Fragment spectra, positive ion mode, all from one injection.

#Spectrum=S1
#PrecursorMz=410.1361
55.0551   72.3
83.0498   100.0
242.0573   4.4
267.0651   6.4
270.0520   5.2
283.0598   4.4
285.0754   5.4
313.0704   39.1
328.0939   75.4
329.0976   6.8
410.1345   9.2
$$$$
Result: Not annotated. Energy setting: 27.5.

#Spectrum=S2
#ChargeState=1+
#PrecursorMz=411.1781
72.0378   1.9
81.0706   2.5 <C6H9+>
105.0697   1.9 <C8H9+>
107.0860   2.1 <C8H11+>
109.1015   2.3 <C8H13+>
121.1012   1.9 <C9H13+>
136.1063   1.9
165.0896   2.9 <C8H14NaO2+>
229.0844   2.2 <C12H14NaO3+>
252.8778   2.0
253.0478   5.1 <C13H10NaO4+>
268.0709   38.7 <C14H13NaO4+•>
268.0976   3.5
269.0778   9.6
298.1564   2.7
380.1581   18.9
381.1672   14.1 <C21H26NaO5+>
411.1783   100.0 <C22H28NaO6+ precursor>
$$$$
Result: C22H28NaO6+; most likely C22H28O6 as [M+Na]+. No structure assigned. (p = 0.93). Energy setting: 27.5.

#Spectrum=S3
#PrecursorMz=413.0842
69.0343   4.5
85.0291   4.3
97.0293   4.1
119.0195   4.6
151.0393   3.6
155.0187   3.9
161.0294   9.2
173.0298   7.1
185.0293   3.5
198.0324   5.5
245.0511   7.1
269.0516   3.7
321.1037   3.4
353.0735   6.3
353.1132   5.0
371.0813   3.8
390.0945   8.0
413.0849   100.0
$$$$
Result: No annotation. Energy setting: 27.5.

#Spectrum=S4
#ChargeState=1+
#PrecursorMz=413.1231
83.0499   37.0 <C5H7O+>
145.0648   35.5 <C10H9O+>
203.0700   35.3 <C12H11O3+>
215.0699   47.2 <C13H11O3+>
239.0697   38.2 <C15H11O3+>
243.0649   38.6 <C14H11O4+>
265.0860   44.5 <C17H13O3+>
269.0809   38.1 <C16H13O4+>
293.0802   65.7
301.0704   81.7 <C16H13O6+>
313.0706   38.6 <C17H13O6+>
321.0753   32.4 <C19H13O5+>
325.1065   58.7
353.1018   42.3 <C20H17O6+>
367.1171   35.4 <C21H19O6+>
383.1125   49.9 <C21H19O7+>
385.1286   40.3 <C21H21O7+>
413.1227   100.0 <C22H21O8+ precursor>
$$$$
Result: Composition C22H21O8+; not identified further. (p = 0.99). Energy setting: 27.5.

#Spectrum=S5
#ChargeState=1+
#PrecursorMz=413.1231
69.0083   23.0
83.0498   32.8 <C5H7O+>
145.0650   24.2 <C10H9O+>
203.0703   23.8 <C12H11O3+>
213.0547   27.1 <C13H9O3+>
215.0701   63.5 <C13H11O3+>
243.0651   35.5 <C14H11O4+>
265.0850   21.6
279.0653   22.6 <C17H11O4+>
293.0807   28.9 <C18H13O4+>
301.0710   37.0 <C16H13O6+>
321.0752   21.2
335.0907   21.2
353.1023   25.1 <C20H17O6+>
367.1186   25.9 <C21H19O6+>
383.1125   59.8 <C21H19O7+>
385.1278   22.5 <C21H21O7+>
413.1224   100.0 <C22H21O8+ precursor>
$$$$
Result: Composition C22H21O8+; not identified further. (p = 0.99). Energy setting: 27.5.

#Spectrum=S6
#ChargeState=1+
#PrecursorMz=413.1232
217.0497   26.1 <C12H9O4+>
267.0655   21.4 <C16H11O4+>
279.0651   22.5 <C17H11O4+>
281.0447   48.1 <C16H9O5+>
295.0608   27.6 <C17H11O5+>
296.0678   20.7 <C17H12O5+•>
297.0394   53.3 <C16H9O6+>
298.0473   27.7 <C16H10O6+•>
311.0915   19.6 <C18H15O5+>
312.0629   24.4 <C17H12O6+•>
313.0707   100.0 <C17H13O6+>
321.0759   32.7 <C19H13O5+>
325.0712   34.3 <C18H13O6+>
340.0942   67.0 <C19H16O6+•>
353.1021   40.5 <C20H17O6+>
355.0809   52.0 <C19H15O7+>
356.0890   39.7 <C19H16O7+•>
413.1234   44.2 <C22H21O8+ precursor>
$$$$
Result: Composition C22H21O8+; not identified further. (p = 0.98). Energy setting: 27.5.

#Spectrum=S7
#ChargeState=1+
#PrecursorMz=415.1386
239.0707   13.4 <C15H11O3+>
250.0630   13.4 <C16H10O3+•>
254.0574   13.4 <C15H10O4+•>
265.0859   21.8 <C17H13O3+>
267.0650   13.9 <C16H11O4+>
293.0803   23.7
297.0766   20.0 <C17H13O5+>
299.0913   15.3 <C17H15O5+>
309.0755   15.4 <C18H13O5+>
315.0861   27.8 <C17H15O6+>
323.0912   22.4 <C19H15O5+>
329.1017   13.1 <C18H17O6+>
341.1017   33.5 <C19H17O6+>
342.1096   34.0 <C19H18O6+•>
355.1175   100.0 <C20H19O6+>
357.0969   23.6 <C19H17O7+>
358.1041   20.5
397.1285   19.2 <C22H21O7+>
$$$$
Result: Composition C22H23O8+; not identified further. (p = 1.00). Energy setting: 27.5.

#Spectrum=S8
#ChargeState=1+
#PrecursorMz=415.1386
99.0446   22.5 <C5H7O2+>
127.0391   14.4 <C6H7O3+>
201.0545   9.8 <C12H9O3+>
213.0546   10.5 <C13H9O3+>
229.0499   8.7 <C13H9O4+>
240.0415   11.4 <C14H8O4+•>
241.0496   25.0 <C14H9O4+>
242.0569   8.9
251.0337   7.6
255.0651   18.0 <C15H11O4+>
256.0729   32.6 <C15H12O4+•>
257.0455   8.0 <C14H9O5+>
257.0801   12.5
272.0680   11.0 <C15H12O5+•>
287.0913   100.0 <C16H15O5+>
297.0758   14.1 <C17H13O5+>
315.0865   22.1 <C17H15O6+>
355.1173   13.1 <C20H19O6+>
$$$$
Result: Composition C22H23O8+; not identified further. (p = 0.97). Energy setting: 27.5.

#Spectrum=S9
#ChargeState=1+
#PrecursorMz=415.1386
83.0498   26.8 <C5H7O+>
119.0858   36.0 <C9H11+>
155.0854   50.7 <C12H11+>
159.0805   55.9 <C11H11O+>
167.0340   33.3 <C8H7O4+>
169.1014   31.7 <C13H13+>
175.0388   29.7 <C10H7O3+>
181.0498   26.8 <C9H9O4+>
187.0755   25.8 <C12H11O2+>
203.0702   27.8 <C12H11O3+>
215.0697   53.3 <C13H11O3+>
216.0780   100.0 <C13H12O3+•>
217.0843   33.0
263.0709   27.8 <C17H11O3+>
305.0808   33.0 <C19H13O4+>
337.1065   31.4
369.1331   29.1 <C21H21O6+>
415.1412   61.8 <C22H23O8+ precursor>
$$$$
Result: Composition C22H23O8+; not identified further. (p = 0.99). Energy setting: 27.5.

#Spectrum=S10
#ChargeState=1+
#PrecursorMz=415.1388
95.0861   30.6 <C7H11+>
105.0703   39.8 <C8H9+>
119.0859   30.1 <C9H11+>
131.0856   29.0 <C10H11+>
143.0856   38.2 <C11H11+>
155.0856   83.9 <C12H11+>
157.1015   32.8 <C12H13+>
169.1016   29.6 <C13H13+>
171.1171   38.2 <C13H15+>
173.1327   37.6 <C13H17+>
193.1014   31.2 <C15H13+>
195.0655   34.4 <C10H11O4+>
207.1175   38.7 <C16H15+>
211.1480   33.9 <C16H19+>
219.1172   31.2 <C17H15+>
223.1479   39.8 <C17H19+>
256.0728   29.0 <C15H12O4+•>
287.0911   100.0 <C16H15O5+>
$$$$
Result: Ion formula probably C22H23O8+. (p = 0.82). Energy setting: 27.5.

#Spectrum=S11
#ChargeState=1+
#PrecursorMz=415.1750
284.0681   15.7 <C16H12O5+•>
295.0960   17.6 <C18H15O4+>
297.1122   14.3 <C18H17O4+>
299.0916   24.0 <C17H15O5+>
313.0704   20.2 <C17H13O6+>
325.1069   33.4 <C19H17O5+>
327.0868   21.9 <C18H15O6+>
329.1016   33.5 <C18H17O6+>
340.1304   66.0 <C20H20O5+•>
341.1011   13.8
341.1379   27.4 <C20H21O5+>
342.1092   39.0
343.1169   15.1
356.1246   21.3
371.1488   83.5 <C21H23O6+>
373.1281   28.9 <C20H21O7+>
385.1649   13.8 <C22H25O6+>
415.1751   100.0 <C23H27O7+ precursor>
$$$$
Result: Composition C23H27O7+; not identified further. Class: Tannins. (p = 1.00). Energy setting: 27.5.

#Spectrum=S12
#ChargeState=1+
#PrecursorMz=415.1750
284.0681   16.2 <C16H12O5+•>
295.0955   17.8
297.1124   15.9 <C18H17O4+>
299.0910   24.7 <C17H15O5+>
312.0991   15.2 <C18H16O5+•>
313.1067   15.0 <C18H17O5+>
325.1069   33.8 <C19H17O5+>
327.0870   17.3 <C18H15O6+>
340.1305   81.7 <C20H20O5+•>
341.1376   28.4
342.1093   43.6 <C19H18O6+•>
343.1172   21.8 <C19H19O6+>
356.1246   15.3
366.1466   17.8 <C22H22O5+•>
371.1488   100.0 <C21H23O6+>
373.1275   34.6
385.1646   30.5 <C22H25O6+>
415.1749   45.5 <C23H27O7+ precursor>
$$$$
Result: Composition C23H27O7+; not identified further. (p = 1.00). Energy setting: 27.5.

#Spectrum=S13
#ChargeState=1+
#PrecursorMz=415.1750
227.0701   27.4 <C14H11O3+>
285.0757   39.3 <C16H13O5+>
299.0916   89.0 <C17H15O5+>
300.0988   100.0 <C17H16O5+•>
325.1077   31.9 <C19H17O5+>
331.1173   33.0 <C18H19O6+>
340.1304   53.5 <C20H20O5+•>
341.1383   29.0 <C20H21O5+>
342.1094   39.4 <C19H18O6+•>
351.1224   28.8 <C21H19O5+>
356.1626   49.6 <C21H24O5+•>
366.1462   50.7 <C22H22O5+•>
371.1490   57.2 <C21H23O6+>
373.1284   41.0 <C20H21O7+>
385.1645   35.9 <C22H25O6+>
387.1807   41.9 <C22H27O6+>
397.1653   30.3 <C23H25O6+>
415.1756   90.4 <C23H27O7+ precursor>
$$$$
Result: Composition C23H27O7+; not identified further. (p = 0.99). Energy setting: 27.5.

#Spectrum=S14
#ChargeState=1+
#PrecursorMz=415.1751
295.0961   29.6 <C18H15O4+>
299.0914   28.2 <C17H15O5+>
310.1204   29.9 <C19H18O4+•>
312.0996   22.6 <C18H16O5+•>
313.1070   20.6 <C18H17O5+>
325.1070   49.7 <C19H17O5+>
326.1151   23.2 <C19H18O5+•>
327.0865   25.9 <C18H15O6+>
340.1306   84.8 <C20H20O5+•>
341.1015   34.7 <C19H17O6+>
341.1386   53.8 <C20H21O5+>
342.1095   56.2 <C19H18O6+•>
356.1252   59.8 <C20H20O6+•>
366.1465   25.6 <C22H22O5+•>
371.1492   100.0 <C21H23O6+>
373.1279   60.7 <C20H21O7+>
383.1492   22.3 <C22H23O6+>
415.1753   74.8 <C23H27O7+ precursor>
$$$$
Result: Composition C23H27O7+; not identified further. Class: Tannins. (p = 1.00). Energy setting: 27.5.

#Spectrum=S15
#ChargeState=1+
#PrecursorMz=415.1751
69.0890   46.1
129.0700   20.1 <C10H9+>
131.0857   29.9 <C10H11+>
137.0599   94.4 <C8H9O2+>
141.0697   16.7 <C11H9+>
161.0598   23.9 <C10H9O2+>
174.0676   28.2 <C11H10O2+•>
185.0965   17.1 <C13H13O+>
189.0914   38.9 <C12H13O2+>
198.0674   20.9 <C13H10O2+•>
201.0912   17.1 <C13H13O2+>
213.0907   28.2 <C14H13O2+>
219.1017   33.3 <C13H15O3+>
225.0901   23.5
243.1019   41.9 <C15H15O3+>
273.1120   85.0 <C16H17O4+>
397.1641   100.0 <C23H25O6+>
415.1811   27.4
$$$$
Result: Composition C23H27O7+; not identified further. (p = 0.99). Energy setting: 27.5.

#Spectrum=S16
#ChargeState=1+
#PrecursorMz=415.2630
93.0704   23.2 <C7H9+>
95.0860   29.8 <C7H11+>
219.1168   23.4 <C17H15+>
221.1326   72.7 <C17H17+>
223.1481   49.6 <C17H19+>
231.1168   23.8 <C18H15+>
232.1245   27.2 <C18H16+•>
233.1324   29.1 <C18H17+>
245.1326   23.3 <C19H17+>
247.1481   55.1 <C19H19+>
259.1480   28.9 <C20H19+>
261.1638   38.7 <C20H21+>
273.1636   28.9 <C21H21+>
274.1713   21.3 <C21H22+•>
275.1791   47.4 <C21H23+>
301.1950   36.0 <C23H25+>
316.2182   35.1 <C24H28+•>
415.2630   100.0 <C29H35O2+ precursor>
$$$$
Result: Ion formula probably C29H35O2+. (p = 0.80). Energy setting: 27.5.

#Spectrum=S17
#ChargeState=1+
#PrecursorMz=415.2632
83.0498   3.9 <C5H7O+>
93.0705   2.6 <C7H9+>
95.0859   3.6 <C7H11+>
119.0855   4.3 <C9H11+>
133.1015   2.3 <C10H13+>
155.0855   24.2 <C12H11+>
169.1015   2.7 <C13H13+>
205.1014   2.5 <C16H13+>
208.1254   3.8 <C16H16+•>
209.1327   2.2 <C16H17+>
211.1480   12.2 <C16H19+>
219.1170   3.5 <C17H15+>
223.1484   5.3 <C17H19+>
245.1318   4.7
259.1486   2.6 <C20H19+>
261.1644   3.5 <C20H21+>
301.1949   5.6 <C23H25+>
415.2628   100.0 <C29H35O2+ precursor>
$$$$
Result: Level 4: C29H35O2+. Energy setting: 27.5.

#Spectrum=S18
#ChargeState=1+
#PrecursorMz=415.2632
83.0498   9.7 <C5H7O+>
93.0704   8.6 <C7H9+>
95.0860   10.9 <C7H11+>
105.0704   8.9 <C8H9+>
128.0622   9.1 <C10H8+•>
129.0702   8.4 <C10H9+>
143.0856   17.9 <C11H11+>
156.0935   13.7 <C12H12+•>
171.1169   42.4 <C13H15+>
219.1169   7.8 <C17H15+>
233.1325   9.1 <C18H17+>
245.1326   8.8 <C19H17+>
261.1645   8.5 <C20H21+>
273.1645   7.7 <C21H21+>
275.1801   9.4 <C21H23+>
301.1960   10.1 <C23H25+>
316.2194   9.1 <C24H28+•>
415.2643   100.0 <C29H35O2+ precursor>
$$$$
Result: Ion formula probably C29H35O2+. (p = 0.60). Energy setting: 27.5.

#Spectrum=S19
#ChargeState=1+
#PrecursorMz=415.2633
83.0498   3.5 <C5H7O+>
95.0859   2.2 <C7H11+>
105.0706   2.2 <C8H9+>
119.0859   3.7 <C9H11+>
155.0856   23.9 <C12H11+>
205.1018   2.0 <C16H13+>
208.1245   3.3 <C16H16+•>
211.1483   10.4 <C16H19+>
219.1169   3.1 <C17H15+>
221.1326   2.6 <C17H17+>
223.1479   5.0 <C17H19+>
231.1170   2.4 <C18H15+>
245.1328   5.1 <C19H17+>
247.1484   2.5 <C19H19+>
259.1482   2.1 <C20H19+>
261.1634   2.3 <C20H21+>
301.1947   4.9 <C23H25+>
415.2631   100.0 <C29H35O2+ precursor>
$$$$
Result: Level 4: C29H35O2+. Energy setting: 27.5.

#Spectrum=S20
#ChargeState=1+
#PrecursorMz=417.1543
103.0547   8.8 <C8H7+>
107.0497   5.3 <C7H7O+>
115.0546   4.3 <C9H7+>
117.0703   6.6 <C9H9+>
123.0444   8.6 <C7H7O2+>
124.0522   4.1
131.0494   6.3 <C9H7O+>
145.0650   8.8 <C10H9O+>
148.0519   4.5
155.0605   4.0
163.0753   6.5 <C10H11O2+>
167.0704   100.0 <C9H11O3+>
168.0739   3.9
173.0598   15.2 <C11H9O2+>
181.0496   50.6 <C9H9O4+>
191.0703   23.2 <C11H11O3+>
233.0805   7.3 <C13H13O4+>
387.1440   11.9 <C21H23O7+>
$$$$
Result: Composition C22H25O8+; not identified further. (p = 0.99). Energy setting: 27.5.
Candidates for C22H26O9 [M+H-H2O]+, with the chance of each: Ciwujiatone, COc1cc(C(=O)C2COC(c3cc(OC)c(O)c(OC)c3)C2CO)cc(OC)c1O 34%; something else 66%

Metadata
Study organism: Schisandra chinensis
Instrument: Q Exactive
Data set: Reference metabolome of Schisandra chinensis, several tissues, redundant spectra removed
